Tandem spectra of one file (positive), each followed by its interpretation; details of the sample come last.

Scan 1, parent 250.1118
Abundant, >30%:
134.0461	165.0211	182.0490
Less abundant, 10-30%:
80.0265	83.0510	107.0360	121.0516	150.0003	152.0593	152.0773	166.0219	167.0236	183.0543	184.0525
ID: C11H16N5S+; most likely C11H15N5S as [M+H]+. No structure assigned. Estimated probability 0.94. Elutes at 4.8 min.
Assigned peaks: m/z 182.0490 C6H8N5S+; m/z 165.0211 C6H5N4S+; m/z 134.0461 C5H4N5+; m/z 121.0516 C5H5N4+; m/z 107.0360 C4H3N4+
Structure candidates for C11H15N5S [M+H]+, most likely first: N-(3-methylbut-2-enyl)-2-methylsulfanyl-7H-purin-6-amine, CSc1nc(NCC=C(C)C)c2[nH]cnc2n1: 32%; 2-methylsulfanyl-N-pent-1-enyl-7H-purin-6-amine, CCCC=CNc1nc(SC)nc2nc[nH]c12: 4%; not listed: 64%

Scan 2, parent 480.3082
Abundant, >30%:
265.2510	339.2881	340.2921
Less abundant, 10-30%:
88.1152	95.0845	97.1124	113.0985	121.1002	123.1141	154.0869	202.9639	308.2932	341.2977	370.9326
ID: Fragments are those of a lysophosphatidylethanolamine. Mass fits LPE 18:1, C23H46NO7P, as [M+H]+. The chain is known only by its carbons and double bonds. Elutes at 6.7 min.
Assigned peaks: m/z 339.2881 C21H39O3+; m/z 308.2932 C20H38NO+; m/z 265.2510 C18H33O+; m/z 154.0869 C8H12NO2+; m/z 121.1002 C9H13+; m/z 95.0845 C7H11+

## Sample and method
Organism listed for the study: Homo sapiens
Acquired on: maXis
Preparation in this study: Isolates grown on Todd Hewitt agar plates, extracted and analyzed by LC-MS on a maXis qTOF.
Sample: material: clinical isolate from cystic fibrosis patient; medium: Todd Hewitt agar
Project: CF Strains Todd Hewitt Agar
Accession: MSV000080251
